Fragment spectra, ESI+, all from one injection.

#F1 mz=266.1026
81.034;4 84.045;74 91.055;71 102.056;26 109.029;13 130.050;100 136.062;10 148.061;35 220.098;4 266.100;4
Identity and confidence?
[M+H]+, C13H15NO5, O=C(O)CCC(NC(=O)Cc1ccccc1)C(=O)O, N-Phenylacetylglutamic acid [level 2]. (Organic acids and derivatives > Carboxylic acids and derivatives). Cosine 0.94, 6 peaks. Collision energy 27.5.
Peaks:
  84.045: C4H6NO+
  91.055: C7H7+ benzyl/tropylium
  102.056: C4H8NO2+
  130.050: C5H8NO3+
  148.061: C5H10NO4+
  220.098: C12H14NO3+ (CH2O2 lost)
  266.100: C13H16NO5+ (precursor)

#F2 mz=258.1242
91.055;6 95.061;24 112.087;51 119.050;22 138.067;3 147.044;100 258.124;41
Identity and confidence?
C14H16N3O2+; most likely C14H15N3O2 as [M+H]+. No structure assigned. Likely class: Cinnamic acids and derivatives. Collision energy 27.5.
Peaks:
  91.055: C7H7+
  95.061: C5H7N2+
  112.087: C5H10N3+
  119.050: C8H7O+
  147.044: C9H7O2+
  258.124: C14H16N3O2+ (precursor)

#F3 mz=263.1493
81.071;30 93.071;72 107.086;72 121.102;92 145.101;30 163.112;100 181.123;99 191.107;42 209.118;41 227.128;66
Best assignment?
C12H23O6+; most likely C12H22O6 as [M+H]+. No structure assigned. Collision energy 27.5.
Peaks:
  81.071: C6H9+
  93.071: C7H9+
  107.086: C8H11+
  121.102: C9H13+
  145.101: C11H13+
  163.112: C11H15O+
  181.123: C11H17O2+ (CH6O4 lost)
  191.107: C12H15O2+ (H8O4 lost)
  209.118: C12H17O3+ (3 H2O lost)
  227.128: C12H19O4+ (2 H2O lost)

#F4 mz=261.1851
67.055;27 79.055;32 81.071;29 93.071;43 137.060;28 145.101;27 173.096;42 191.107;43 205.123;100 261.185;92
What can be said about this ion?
Ion formula C17H25O2+; adduct and structure open. Collision energy 27.5.
Peaks:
  67.055: C5H7+
  79.055: C6H7+
  81.071: C6H9+
  93.071: C7H9+
  137.060: C8H9O2+
  145.101: C11H13+
  173.096: C12H13O+ (C5H12O lost)
  191.107: C12H15O2+ (C5H10 lost)
  205.123: C13H17O2+ (C4H8 lost)
  261.185: C17H25O2+ (precursor)
Chance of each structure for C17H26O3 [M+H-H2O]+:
  Paradol, CCCCCCCC(=O)CCc1ccc(O)c(OC)c1, p=0.12
  none of these, p=0.88

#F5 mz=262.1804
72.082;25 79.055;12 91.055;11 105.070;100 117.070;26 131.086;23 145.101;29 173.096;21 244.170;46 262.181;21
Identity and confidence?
Ion formula C16H24NO2+; adduct and structure open. Collision energy 27.5.
Peaks:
  72.082: C4H10N+
  79.055: C6H7+
  91.055: C7H7+
  105.070: C8H9+
  117.070: C9H9+
  131.086: C10H11+
  145.101: C11H13+
  173.096: C12H13O+ (C4H11NO lost)
  244.170: C16H22NO+ (H2O lost)
  262.181: C16H24NO2+ (precursor)

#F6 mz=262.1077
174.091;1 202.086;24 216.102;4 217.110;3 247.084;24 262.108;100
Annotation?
C14H16NO4+; most likely C14H15NO4 as [M+H]+. No structure assigned. Collision energy 27.5.
Peaks:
  202.086: C12H12NO2+ (C2H4O2 lost)
  216.102: C13H14NO2+ (CH2O2 lost)
  217.110: C13H15NO2+•
  247.084: C13H13NO4+•
  262.108: C14H16NO4+ (precursor)

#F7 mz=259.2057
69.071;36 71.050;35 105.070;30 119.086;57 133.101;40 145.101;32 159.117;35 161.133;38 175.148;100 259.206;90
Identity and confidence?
Ion formula C18H27O+; adduct and structure open. Likely class: Prenol lipids. Collision energy 27.5.
Peaks:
  69.071: C5H9+
  71.050: C4H7O+
  105.070: C8H9+
  119.086: C9H11+
  133.101: C10H13+
  145.101: C11H13+
  159.117: C12H15+
  161.133: C12H17+ (C6H10O lost)
  175.148: C13H19+ (C5H8O lost)
  259.206: C18H27O+ (precursor)

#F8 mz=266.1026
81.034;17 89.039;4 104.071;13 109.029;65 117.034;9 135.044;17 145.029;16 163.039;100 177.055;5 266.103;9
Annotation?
C13H16NO5+; most likely C13H15NO5 as [M+H]+. No structure assigned. Collision energy 27.5.
Peaks:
  81.034: C5H5O+
  89.039: C7H5+
  104.071: C4H10NO2+
  109.029: C6H5O2+
  117.034: C8H5O+
  135.044: C8H7O2+
  145.029: C9H5O2+
  163.039: C9H7O3+
  177.055: C10H9O3+ (C3H7NO2 lost)
  266.103: C13H16NO5+ (precursor)
Chance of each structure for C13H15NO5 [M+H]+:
  O=C(O)CCCNC(=O)C=Cc1ccc(O)c(O)c1, p=0.52
  none of these, p=0.48

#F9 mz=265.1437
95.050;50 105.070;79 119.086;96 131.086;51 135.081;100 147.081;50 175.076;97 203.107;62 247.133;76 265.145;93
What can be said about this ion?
Ion formula C15H21O4+; adduct and structure open. Collision energy 27.5.
Peaks:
  95.050: C6H7O+
  105.070: C8H9+
  119.086: C9H11+
  131.086: C10H11+
  135.081: C9H11O+
  147.081: C10H11O+
  175.076: C11H11O2+ (C4H10O2 lost)
  203.107: C13H15O2+ (C2H6O2 lost)
  247.133: C15H19O3+ (H2O lost)
  265.145: C15H21O4+ (precursor)

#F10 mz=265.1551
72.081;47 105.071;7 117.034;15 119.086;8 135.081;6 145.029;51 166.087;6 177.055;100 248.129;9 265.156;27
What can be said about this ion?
[M+H]+ of C14H20N2O3. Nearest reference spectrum Feruloylputrescine, COc1cc(C=CC(=O)NCCCCN)ccc1O; the fit is partial, so an isomer is as likely. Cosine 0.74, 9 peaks. Collision energy 27.5.
Peaks:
  72.081: C4H10N+
  117.034: C8H5O+
  145.029: C9H5O2+
  177.055: C10H9O3+ (C4H12N2 lost)
  248.129: C14H18NO3+ (NH3 lost)
  265.156: C14H21N2O3+ (precursor)

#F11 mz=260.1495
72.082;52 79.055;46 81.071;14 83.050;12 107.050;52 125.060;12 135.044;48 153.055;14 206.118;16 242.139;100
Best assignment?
C12H22NO5+; most likely C12H21NO5 as [M+H]+. No structure assigned. Collision energy 27.5.
Peaks:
  72.082: C4H10N+
  79.055: C6H7+
  81.071: C6H9+
  83.050: C5H7O+
  107.050: C7H7O+
  125.060: C7H9O2+
  135.044: C8H7O2+
  206.118: C12H16NO2+ (3 H2O lost)
  242.139: C12H20NO4+ (H2O lost)

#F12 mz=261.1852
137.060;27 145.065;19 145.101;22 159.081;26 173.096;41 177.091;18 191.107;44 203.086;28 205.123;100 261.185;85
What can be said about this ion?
Ion formula C17H25O2+; adduct and structure open. Collision energy 27.5.
Peaks:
  137.060: C8H9O2+
  145.065: C10H9O+
  145.101: C11H13+
  159.081: C11H11O+
  173.096: C12H13O+ (C5H12O lost)
  177.091: C11H13O2+ (C6H12 lost)
  191.107: C12H15O2+ (C5H10 lost)
  205.123: C13H17O2+ (C4H8 lost)
  261.185: C17H25O2+ (precursor)
Chance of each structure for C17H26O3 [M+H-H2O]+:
  Paradol, CCCCCCCC(=O)CCc1ccc(O)c(OC)c1, p=0.12
  none of these, p=0.88

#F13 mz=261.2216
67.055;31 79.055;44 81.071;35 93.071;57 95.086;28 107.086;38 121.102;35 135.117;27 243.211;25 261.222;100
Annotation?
Ion formula C18H29O+; adduct and structure open. Collision energy 27.5.
Peaks:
  67.055: C5H7+
  79.055: C6H7+
  81.071: C6H9+
  93.071: C7H9+
  95.086: C7H11+
  107.086: C8H11+
  121.102: C9H13+
  135.117: C10H15+
  243.211: C18H27+ (H2O lost)
  261.222: C18H29O+ (precursor)

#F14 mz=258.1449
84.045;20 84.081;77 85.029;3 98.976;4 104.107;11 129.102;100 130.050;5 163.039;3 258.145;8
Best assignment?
C11H20N3O4+; most likely C11H19N3O4 as [M+H]+. No structure assigned. Likely class: Carboxylic acids and derivatives. Collision energy 27.5.
Peaks:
  84.045: C4H6NO+
  84.081: C5H10N+
  104.107: C5H14NO+
  129.102: C6H13N2O+
  130.050: C5H8NO3+
  258.145: C11H20N3O4+ (precursor)
Chance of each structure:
  NC(CCC(=O)NC1CCCCNC1=O)C(=O)O as [M+H]+ (in silico), p=0.15
  gamma-Glutamyllysine, NCCCCC(NC(=O)CCC(N)C(=O)O)C(=O)O as [M+H-H2O]+, p=0.04
  4-amino-5-oxo-5-[(2-oxoazepan-3-yl)amino]pentanoic acid, NC(CCC(=O)O)C(=O)NC1CCCCNC1=O as [M+H]+, p=0.03
  none of these, p=0.78

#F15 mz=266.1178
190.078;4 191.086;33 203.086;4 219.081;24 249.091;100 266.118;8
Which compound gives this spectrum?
C17H15NO2, seen as [M+H]+. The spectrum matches Anonaine, c1ccc2c(c1)CC1NCCc3cc4c(c-2c31)OCO4 (MSI level 2). Collision energy 27.5.
Peaks:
  191.086: C15H11+ (C2H5NO2 lost)
  203.086: C16H11+ (CH5NO2 lost)
  219.081: C16H11O+ (CH5NO lost)
  249.091: C17H13O2+ (NH3 lost)
  266.118: C17H16NO2+ (precursor)

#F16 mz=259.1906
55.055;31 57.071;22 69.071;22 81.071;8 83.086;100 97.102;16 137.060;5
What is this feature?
C14H27O4+; most likely C14H26O4 as [M+H]+. No structure assigned. Collision energy 27.5.
Peaks:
  55.055: C4H7+
  57.071: C4H9+
  69.071: C5H9+
  81.071: C6H9+
  83.086: C6H11+
  97.102: C7H13+
  137.060: C8H9O2+

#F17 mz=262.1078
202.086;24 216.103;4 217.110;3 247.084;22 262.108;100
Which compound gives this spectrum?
C14H16NO4+; most likely C14H15NO4 as [M+H]+. No structure assigned. Collision energy 27.5.
Peaks:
  202.086: C12H12NO2+ (C2H4O2 lost)
  216.103: C13H14NO2+ (CH2O2 lost)
  217.110: C13H15NO2+•
  247.084: C13H13NO4+•
  262.108: C14H16NO4+ (precursor)

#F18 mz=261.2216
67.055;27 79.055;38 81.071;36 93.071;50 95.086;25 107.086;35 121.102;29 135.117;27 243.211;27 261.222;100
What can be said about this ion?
Ion formula C18H29O+; adduct and structure open. Collision energy 27.5.
Peaks:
  67.055: C5H7+
  79.055: C6H7+
  81.071: C6H9+
  93.071: C7H9+
  95.086: C7H11+
  107.086: C8H11+
  121.102: C9H13+
  135.117: C10H15+
  243.211: C18H27+ (H2O lost)
  261.222: C18H29O+ (precursor)

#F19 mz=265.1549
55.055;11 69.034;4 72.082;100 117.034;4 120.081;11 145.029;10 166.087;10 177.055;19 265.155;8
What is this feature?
[M+H]+ of C14H20N2O3: Feruloylputrescine, COc1cc(C=CC(=O)NCCCCN)ccc1O. Collision energy 27.5.
Peaks:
  55.055: C4H7+
  69.034: C4H5O+
  72.082: C4H10N+
  120.081: C8H10N+
  145.029: C9H5O2+
  166.087: C9H12NO2+ (C5H9NO lost)
  177.055: C10H9O3+ feruloyl acylium
  265.155: C14H21N2O3+ (precursor)
Chance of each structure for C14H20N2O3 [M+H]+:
  Feruloylputrescine, COc1cc(C=CC(=O)NCCCCN)ccc1O, p=0.90
  none of these, p=0.10

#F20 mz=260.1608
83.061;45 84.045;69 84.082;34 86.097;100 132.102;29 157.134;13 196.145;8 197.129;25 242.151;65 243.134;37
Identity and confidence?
C11H22N3O4+; most likely C11H21N3O4 as [M+H]+. No structure assigned. Likely class: Carboxylic acids and derivatives. Collision energy 27.5.
Peaks:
  83.061: C4H7N2+
  84.045: C4H6NO+
  84.082: C5H10N+
  86.097: C5H12N+
  132.102: C6H14NO2+
  157.134: C8H17N2O+
  196.145: C10H18N3O+ (CH2O2 + H2O lost)
  197.129: C10H17N2O2+ (CH5NO2 lost)
  242.151: C11H20N3O3+ (H2O lost)
  243.134: C11H19N2O4+ (NH3 lost)
Chance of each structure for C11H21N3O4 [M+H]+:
  Gln-Ile, CCC(C)C(NC(=O)C(N)CCC(N)=O)C(=O)O, p=0.10
  Gln-Leu, CC(C)CC(NC(=O)C(N)CCC(N)=O)C(=O)O, p=0.06
  none of these, p=0.84

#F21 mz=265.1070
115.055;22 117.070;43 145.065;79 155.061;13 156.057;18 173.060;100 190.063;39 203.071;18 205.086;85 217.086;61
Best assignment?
Ion formula C14H17O5+; adduct and structure open. Collision energy 27.5.
Peaks:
  115.055: C9H7+
  117.070: C9H9+
  145.065: C10H9O+
  156.057: C11H8O+•
  173.060: C11H9O2+ (C3H8O3 lost)
  190.063: C11H10O3+•
  203.071: C12H11O3+ (C2H6O2 lost)
  205.086: C12H13O3+ (C2H4O2 lost)
  217.086: C13H13O3+ (CH4O2 lost)

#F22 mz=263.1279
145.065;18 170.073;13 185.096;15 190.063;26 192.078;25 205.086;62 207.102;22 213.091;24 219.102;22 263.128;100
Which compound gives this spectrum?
Ion formula C15H19O4+; adduct and structure open. Collision energy 27.5.
Peaks:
  145.065: C10H9O+
  170.073: C12H10O+•
  185.096: C13H13O+ (C2H6O3 lost)
  190.063: C11H10O3+•
  192.078: C11H12O3+•
  205.086: C12H13O3+ (C3H6O lost)
  207.102: C12H15O3+ (C3H4O lost)
  213.091: C14H13O2+ (CH6O2 lost)
  219.102: C13H15O3+ (C2H4O lost)
  263.128: C15H19O4+ (precursor)

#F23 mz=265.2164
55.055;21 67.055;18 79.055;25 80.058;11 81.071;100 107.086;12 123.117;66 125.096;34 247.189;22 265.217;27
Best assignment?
Ion formula C17H29O2+; adduct and structure open. Collision energy 27.5.
Peaks:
  55.055: C4H7+
  67.055: C5H7+
  79.055: C6H7+
  81.071: C6H9+
  107.086: C8H11+
  123.117: C9H15+
  125.096: C8H13O+
  265.217: C17H29O2+ (precursor)

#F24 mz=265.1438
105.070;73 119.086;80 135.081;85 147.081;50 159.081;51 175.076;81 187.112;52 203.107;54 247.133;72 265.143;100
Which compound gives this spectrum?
Ion formula C15H21O4+; adduct and structure open. Collision energy 27.5.
Peaks:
  105.070: C8H9+
  119.086: C9H11+
  135.081: C9H11O+
  147.081: C10H11O+
  159.081: C11H11O+
  175.076: C11H11O2+ (C4H10O2 lost)
  187.112: C13H15O+ (C2H6O3 lost)
  203.107: C13H15O2+ (C2H6O2 lost)
  247.133: C15H19O3+ (H2O lost)
  265.143: C15H21O4+ (precursor)

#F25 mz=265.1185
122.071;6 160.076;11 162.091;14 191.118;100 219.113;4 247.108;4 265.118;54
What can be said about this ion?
C13H17N2O4+; most likely C13H16N2O4 as [M+H]+. No structure assigned. Collision energy 27.5.
Peaks:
  160.076: C10H10NO+
  162.091: C10H12NO+
  191.118: C11H15N2O+ (C2H2O3 lost)
  219.113: C12H15N2O2+ (CH2O2 lost)
  247.108: C13H15N2O3+ (H2O lost)
  265.118: C13H17N2O4+ (precursor)

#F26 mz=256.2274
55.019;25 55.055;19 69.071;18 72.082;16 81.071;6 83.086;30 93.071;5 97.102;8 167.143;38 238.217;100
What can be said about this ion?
C15H30NO2+; most likely C15H29NO2 as [M+H]+. No structure assigned. Collision energy 27.5.
Peaks:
  55.019: C3H3O+
  55.055: C4H7+
  69.071: C5H9+
  72.082: C4H10N+
  81.071: C6H9+
  83.086: C6H11+
  93.071: C7H9+
  97.102: C7H13+
  167.143: C11H19O+ (C4H11NO lost)
  238.217: C15H28NO+ (H2O lost)
Chance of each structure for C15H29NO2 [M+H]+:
  CCCCCCCCC=CC(=O)NCC(C)(C)O (in silico), p=0.18
  none of these, p=0.82

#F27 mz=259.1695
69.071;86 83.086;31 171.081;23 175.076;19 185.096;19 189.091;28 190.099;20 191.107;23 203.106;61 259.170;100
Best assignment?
Ion formula C17H23O2+; adduct and structure open. Collision energy 27.5.
Peaks:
  69.071: C5H9+
  83.086: C6H11+
  171.081: C12H11O+ (C5H12O lost)
  175.076: C11H11O2+ (C6H12 lost)
  185.096: C13H13O+ (C4H10O lost)
  189.091: C12H13O2+ (C5H10 lost)
  190.099: C12H14O2+•
  191.107: C12H15O2+ (C5H8 lost)
  203.106: C13H15O2+ (C4H8 lost)
  259.170: C17H23O2+ (precursor)
Chance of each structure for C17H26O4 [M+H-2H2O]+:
  6-Gingerol, CCCCCC(O)CC(=O)CCc1ccc(O)c(OC)c1, p=0.30
  none of these, p=0.70

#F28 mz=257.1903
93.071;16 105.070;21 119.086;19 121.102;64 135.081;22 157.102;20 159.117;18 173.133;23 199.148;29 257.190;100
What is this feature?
Ion formula C18H25O+; adduct and structure open. Likely class: Prenol lipids. Collision energy 27.5.
Peaks:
  93.071: C7H9+
  105.070: C8H9+
  119.086: C9H11+
  121.102: C9H13+
  135.081: C9H11O+
  157.102: C12H13+
  159.117: C12H15+ (C6H10O lost)
  173.133: C13H17+ (C5H8O lost)
  199.148: C15H19+ (C3H6O lost)
  257.190: C18H25O+ (precursor)

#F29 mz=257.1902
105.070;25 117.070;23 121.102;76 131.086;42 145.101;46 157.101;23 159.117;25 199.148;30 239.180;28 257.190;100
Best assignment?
Ion formula C18H25O+; adduct and structure open. Likely class: Prenol lipids. Collision energy 27.5.
Peaks:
  105.070: C8H9+
  117.070: C9H9+
  121.102: C9H13+
  131.086: C10H11+
  145.101: C11H13+
  157.101: C12H13+
  159.117: C12H15+ (C6H10O lost)
  199.148: C15H19+ (C3H6O lost)
  239.180: C18H23+ (H2O lost)
  257.190: C18H25O+ (precursor)

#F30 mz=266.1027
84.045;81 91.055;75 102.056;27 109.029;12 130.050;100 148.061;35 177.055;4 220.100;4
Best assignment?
[M+H]+, C13H15NO5, O=C(O)CCC(NC(=O)Cc1ccccc1)C(=O)O, N-Phenylacetylglutamic acid [level 2]. Belongs to Organic acids and derivatives / Carboxylic acids and derivatives. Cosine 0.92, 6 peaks. Collision energy 27.5.
Peaks:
  84.045: C4H6NO+
  91.055: C7H7+ benzyl/tropylium
  102.056: C4H8NO2+
  130.050: C5H8NO3+
  148.061: C5H10NO4+

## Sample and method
Organism listed for the study: Zanthoxylum armatum
Acquired on: Q Exactive
Study: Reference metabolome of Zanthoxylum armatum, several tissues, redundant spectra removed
